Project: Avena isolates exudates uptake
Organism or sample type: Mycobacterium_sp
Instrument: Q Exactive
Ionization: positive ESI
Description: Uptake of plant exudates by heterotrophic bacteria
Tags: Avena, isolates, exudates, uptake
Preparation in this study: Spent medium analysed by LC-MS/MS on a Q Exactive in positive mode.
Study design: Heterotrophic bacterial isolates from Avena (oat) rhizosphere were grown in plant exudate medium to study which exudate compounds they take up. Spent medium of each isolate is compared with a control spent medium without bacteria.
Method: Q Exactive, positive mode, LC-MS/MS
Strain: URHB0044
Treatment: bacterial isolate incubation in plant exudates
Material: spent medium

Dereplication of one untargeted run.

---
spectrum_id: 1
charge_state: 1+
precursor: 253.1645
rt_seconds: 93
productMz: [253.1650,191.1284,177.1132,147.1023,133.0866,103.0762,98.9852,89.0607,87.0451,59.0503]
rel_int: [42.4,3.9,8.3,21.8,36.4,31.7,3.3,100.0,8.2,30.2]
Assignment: Formula C11H24O6, ion [M+H]+. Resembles 2,5,8,11,14-Pentaoxahexadecan-16-ol (COCCOCCOCCOCCOCCO) but not peak for peak; possibly an isomer. Belongs to Organic oxygen compounds > Organooxygen compounds.
Fragment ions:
m/z 253.1650 C11H25O6+ precursor
m/z 177.1132 C8H17O4+ loss of C3H8O2
m/z 147.1023 C7H15O3+
m/z 133.0866 C6H13O3+
m/z 103.0762 C5H11O2+
m/z 89.0607 C4H9O2+
m/z 87.0451 C4H7O2+
m/z 59.0503 C3H7O+

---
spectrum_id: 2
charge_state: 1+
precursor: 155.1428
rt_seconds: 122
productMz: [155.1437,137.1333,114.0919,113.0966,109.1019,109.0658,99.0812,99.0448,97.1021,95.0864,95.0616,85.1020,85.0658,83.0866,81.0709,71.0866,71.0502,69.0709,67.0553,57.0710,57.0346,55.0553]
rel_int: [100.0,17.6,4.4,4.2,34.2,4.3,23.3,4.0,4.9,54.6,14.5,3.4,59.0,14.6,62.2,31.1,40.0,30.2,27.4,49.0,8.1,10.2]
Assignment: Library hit: Linalool; C10H18O; [M+H]+; C=CC(C)(O)CCC=C(C)C. Belongs to Prenol lipids.
Fragment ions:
m/z 155.1437 C10H19O+ precursor
m/z 137.1333 C10H17+ loss of H2O
m/z 109.1019 C8H13+ loss of C2H6O
m/z 99.0812 C6H11O+ loss of C4H8
m/z 97.1021 C7H13+ loss of C3H6O
m/z 95.0864 C7H11+ loss of C3H8O
m/z 85.0658 C5H9O+ loss of C5H10
m/z 83.0866 C6H11+ loss of C4H8O
m/z 81.0709 C6H9+ loss of C4H10O
m/z 71.0866 C5H11+ loss of C5H8O
m/z 71.0502 C4H7O+ loss of C6H12
m/z 69.0709 C5H9+ loss of C5H10O
m/z 67.0553 C5H7+ loss of C5H12O
m/z 57.0710 C4H9+ loss of C6H10O
m/z 57.0346 C3H5O+ loss of C7H14
m/z 55.0553 C4H7+

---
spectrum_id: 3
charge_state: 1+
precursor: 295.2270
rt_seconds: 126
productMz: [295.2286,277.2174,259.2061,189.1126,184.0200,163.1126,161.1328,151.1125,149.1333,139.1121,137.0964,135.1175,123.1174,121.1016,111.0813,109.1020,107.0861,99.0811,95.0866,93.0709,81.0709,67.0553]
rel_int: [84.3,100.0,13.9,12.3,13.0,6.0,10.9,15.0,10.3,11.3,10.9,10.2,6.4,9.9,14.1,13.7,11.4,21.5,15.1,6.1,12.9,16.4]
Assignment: Tentative: FA 18:3;O (C18H30O3, [M+H]+). Belongs to fatty acid.
Fragment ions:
m/z 295.2286 C18H31O3+ precursor
m/z 277.2174 C18H29O2+ loss of H2O
m/z 259.2061 C18H27O+ loss of 2 H2O
m/z 163.1126 C11H15O+
m/z 161.1328 C12H17+
m/z 151.1125 C10H15O+
m/z 149.1333 C11H17+
m/z 139.1121 C9H15O+
m/z 137.0964 C9H13O+
m/z 135.1175 C10H15+
m/z 123.1174 C9H15+
m/z 121.1016 C9H13+
m/z 111.0813 C7H11O+
m/z 109.1020 C8H13+
m/z 107.0861 C8H11+
m/z 99.0811 C6H11O+
m/z 95.0866 C7H11+
m/z 93.0709 C7H9+
m/z 81.0709 C6H9+

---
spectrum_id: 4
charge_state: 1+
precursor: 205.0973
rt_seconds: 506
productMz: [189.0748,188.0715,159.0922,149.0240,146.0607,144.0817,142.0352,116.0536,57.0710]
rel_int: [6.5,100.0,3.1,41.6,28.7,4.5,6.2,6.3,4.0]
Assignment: C11H12N2O2, seen as [M+H]+. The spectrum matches Tryptophan, NC(Cc1c[nH]c2ccccc12)C(=O)O (MSI level 2). Compound class: Indoles and derivatives.
Fragment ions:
m/z 188.0715 C11H10NO2+ loss of NH3
m/z 159.0922 C10H11N2+ tryptophan immonium
m/z 146.0607 C9H8NO+ loss of C2H5NO
m/z 144.0817 C10H10N+ loss of CH3NO2
m/z 57.0710 C4H9+

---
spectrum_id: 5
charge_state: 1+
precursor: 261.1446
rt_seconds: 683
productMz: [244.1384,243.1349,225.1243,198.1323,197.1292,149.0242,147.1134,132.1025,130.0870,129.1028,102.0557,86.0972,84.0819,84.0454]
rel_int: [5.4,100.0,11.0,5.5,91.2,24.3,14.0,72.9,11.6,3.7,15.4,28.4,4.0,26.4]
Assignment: Formula C11H20N2O5, ion [M+H]+. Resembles gamma-Glutamylleucine (O=C(O)C(CC(C)C)NC(=O)CCC(N)C(=O)O) but not peak for peak; possibly an isomer. (Organic acids and derivatives > Carboxylic acids and derivatives).
Fragment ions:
m/z 243.1349 C11H19N2O4+ loss of H2O
m/z 197.1292 C10H17N2O2+ loss of CH2O2 + H2O
m/z 132.1025 C6H14NO2+
m/z 86.0972 C5H12N+
m/z 84.0454 C4H6NO+

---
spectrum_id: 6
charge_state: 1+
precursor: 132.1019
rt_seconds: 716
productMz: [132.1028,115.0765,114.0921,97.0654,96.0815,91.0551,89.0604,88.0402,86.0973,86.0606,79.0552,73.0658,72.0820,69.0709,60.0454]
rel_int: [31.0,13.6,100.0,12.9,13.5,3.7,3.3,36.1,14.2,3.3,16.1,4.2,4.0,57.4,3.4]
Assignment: Level 3: C6H13NO2 | [M+H]+ | Aminocaproic acid or isomer | NCCCCCC(=O)O. (Lipids and lipid-like molecules > Fatty Acyls).
Fragment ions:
m/z 132.1028 C6H14NO2+ precursor
m/z 115.0765 C6H11O2+ loss of NH3
m/z 114.0921 C6H12NO+ loss of H2O
m/z 97.0654 C6H9O+ loss of H2O + NH3
m/z 96.0815 C6H10N+ loss of 2 H2O
m/z 79.0552 C6H7+ loss of 2 H2O + NH3
m/z 73.0658 C4H9O+ loss of C2H5NO
m/z 69.0709 C5H9+ loss of CH5NO2

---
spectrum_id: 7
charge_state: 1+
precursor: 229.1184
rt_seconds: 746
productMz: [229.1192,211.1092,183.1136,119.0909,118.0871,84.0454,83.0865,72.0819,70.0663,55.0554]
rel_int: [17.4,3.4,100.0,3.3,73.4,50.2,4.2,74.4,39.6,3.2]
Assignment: Pyroglutamylvaline, C10H16N2O4, [M+H]+, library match (level 2). SMILES CC(C)C(NC(=O)C1CCC(=O)N1)C(=O)O. Compound class: Organic acids and derivatives / Carboxylic acids and derivatives.
Fragment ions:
m/z 229.1192 C10H17N2O4+ precursor
m/z 211.1092 C10H15N2O3+ loss of H2O
m/z 183.1136 C9H15N2O2+ loss of CH2O2
m/z 118.0871 C5H12NO2+
m/z 84.0454 C4H6NO+
m/z 72.0819 C4H10N+ valine immonium
m/z 70.0663 C4H8N+ pyrrolinium (proline/pyrrolidine immonium)
m/z 55.0554 C4H7+

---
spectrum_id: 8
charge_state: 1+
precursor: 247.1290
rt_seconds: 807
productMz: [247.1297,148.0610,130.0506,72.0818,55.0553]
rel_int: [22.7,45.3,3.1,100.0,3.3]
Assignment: Neutral formula C10H18N2O5 ([M+H]+); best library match Val-Glu, SMILES CC(C)C(N)C(=O)NC(CCC(=O)O)C(=O)O. Class: Carboxylic acids and derivatives.
Fragment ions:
m/z 247.1297 C10H19N2O5+ precursor
m/z 148.0610 C5H10NO4+ loss of C5H9NO
m/z 130.0506 C5H8NO3+
m/z 72.0818 C4H10N+ valine immonium
m/z 55.0553 C4H7+
